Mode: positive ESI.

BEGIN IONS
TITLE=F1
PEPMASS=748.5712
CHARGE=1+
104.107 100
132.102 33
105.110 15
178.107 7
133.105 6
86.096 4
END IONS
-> Best ion formula, uncertain: C44H78NO8+. Elutes at 1240 s.
Peak assignments: m/z 178.107 C7H16NO4+; m/z 132.102 C6H14NO2+; m/z 104.107 C5H14NO+; m/z 86.096 C5H12N+

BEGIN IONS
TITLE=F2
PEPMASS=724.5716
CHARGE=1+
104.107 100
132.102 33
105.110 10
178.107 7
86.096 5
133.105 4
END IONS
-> Best ion formula, uncertain: C42H78NO8+. Elutes at 1244 s.
Peak assignments: m/z 178.107 C7H16NO4+; m/z 132.102 C6H14NO2+; m/z 104.107 C5H14NO+; m/z 86.096 C5H12N+

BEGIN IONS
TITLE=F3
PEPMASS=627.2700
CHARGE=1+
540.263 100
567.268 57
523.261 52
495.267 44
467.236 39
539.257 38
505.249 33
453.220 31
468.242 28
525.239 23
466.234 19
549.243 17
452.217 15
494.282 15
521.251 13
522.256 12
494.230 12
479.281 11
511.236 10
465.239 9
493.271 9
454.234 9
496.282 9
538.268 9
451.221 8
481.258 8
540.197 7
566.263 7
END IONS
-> Unassigned. Elutes at 1246 s.

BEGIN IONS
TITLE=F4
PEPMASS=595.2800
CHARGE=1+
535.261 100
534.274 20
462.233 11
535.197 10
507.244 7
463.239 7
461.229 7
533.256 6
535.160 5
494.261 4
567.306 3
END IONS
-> Unknown. Elutes at 1267 s.

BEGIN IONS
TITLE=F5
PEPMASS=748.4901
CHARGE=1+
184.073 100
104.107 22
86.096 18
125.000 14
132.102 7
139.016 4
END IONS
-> Fragments are those of a phosphatidylcholine. Mass fits PC 34:7, C42H70NO8P, as [M+H]+. Sum composition; the individual chains are not resolved. Elutes at 1272 s.
Peak assignments: m/z 184.073 C5H15NO4P+; m/z 139.016 C3H8O4P+; m/z 132.102 C6H14NO2+; m/z 125.000 C2H6O4P+; m/z 104.107 C5H14NO+; m/z 86.096 C5H12N+

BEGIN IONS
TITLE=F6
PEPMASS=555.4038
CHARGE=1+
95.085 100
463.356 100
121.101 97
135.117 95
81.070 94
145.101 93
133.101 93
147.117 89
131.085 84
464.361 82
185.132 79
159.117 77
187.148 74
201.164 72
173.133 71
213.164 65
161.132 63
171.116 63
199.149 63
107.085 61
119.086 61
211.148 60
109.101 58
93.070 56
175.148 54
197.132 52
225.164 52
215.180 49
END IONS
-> Best ion formula, uncertain: C35H55O5+. Elutes at 1275 s.
Peak assignments: m/z 463.356 C32H47O2+ loss of C3H8O3; m/z 225.164 C17H21+; m/z 215.180 C16H23+; m/z 213.164 C16H21+; m/z 211.148 C16H19+; m/z 201.164 C15H21+; m/z 199.149 C15H19+; m/z 197.132 C15H17+; m/z 187.148 C14H19+; m/z 185.132 C14H17+; m/z 175.148 C13H19+; m/z 173.133 C13H17+; m/z 171.116 C13H15+; m/z 161.132 C12H17+; m/z 159.117 C12H15+; m/z 147.117 C11H15+; m/z 145.101 C11H13+; m/z 135.117 C10H15+; m/z 133.101 C10H13+; m/z 131.085 C10H11+; m/z 121.101 C9H13+; m/z 119.086 C9H11+; m/z 109.101 C8H13+; m/z 107.085 C8H11+; m/z 95.085 C7H11+; m/z 93.070 C7H9+; m/z 81.070 C6H9+

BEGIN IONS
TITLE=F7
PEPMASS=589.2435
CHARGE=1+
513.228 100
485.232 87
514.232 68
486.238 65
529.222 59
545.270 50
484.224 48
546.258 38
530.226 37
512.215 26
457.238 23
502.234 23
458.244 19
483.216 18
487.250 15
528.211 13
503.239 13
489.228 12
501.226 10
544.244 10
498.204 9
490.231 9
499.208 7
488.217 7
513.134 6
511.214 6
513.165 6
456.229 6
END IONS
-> No confident match or formula. Elutes at 1278 s.

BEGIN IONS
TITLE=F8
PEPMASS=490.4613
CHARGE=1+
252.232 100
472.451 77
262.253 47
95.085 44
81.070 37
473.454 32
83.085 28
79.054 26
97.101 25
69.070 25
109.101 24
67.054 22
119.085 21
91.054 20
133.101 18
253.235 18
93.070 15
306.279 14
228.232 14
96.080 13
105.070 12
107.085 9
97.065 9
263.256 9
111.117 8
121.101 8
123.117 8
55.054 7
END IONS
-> Composition C32H60NO2+; not identified further. Elutes at 1289 s.
Peak assignments: m/z 472.451 C32H58NO+ loss of H2O; m/z 306.279 C20H36NO+; m/z 262.253 C18H32N+; m/z 252.232 C16H30NO+; m/z 228.232 C14H30NO+; m/z 133.101 C10H13+; m/z 123.117 C9H15+; m/z 121.101 C9H13+; m/z 119.085 C9H11+; m/z 111.117 C8H15+; m/z 109.101 C8H13+; m/z 107.085 C8H11+; m/z 105.070 C8H9+; m/z 97.101 C7H13+; m/z 97.065 C6H9O+; m/z 96.080 C6H10N+; m/z 95.085 C7H11+; m/z 93.070 C7H9+; m/z 91.054 C7H7+; m/z 83.085 C6H11+; m/z 81.070 C6H9+; m/z 79.054 C6H7+; m/z 69.070 C5H9+; m/z 67.054 C5H7+; m/z 55.054 C4H7+

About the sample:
Source given for the study: environmental samples
Mass spectrometer: Q Exactive
Preparation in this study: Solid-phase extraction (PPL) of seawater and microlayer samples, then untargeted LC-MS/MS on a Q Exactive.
Run details: extract: solid-phase extraction (PPL); material: total organic matter; setting: seaspray mesocosm
Data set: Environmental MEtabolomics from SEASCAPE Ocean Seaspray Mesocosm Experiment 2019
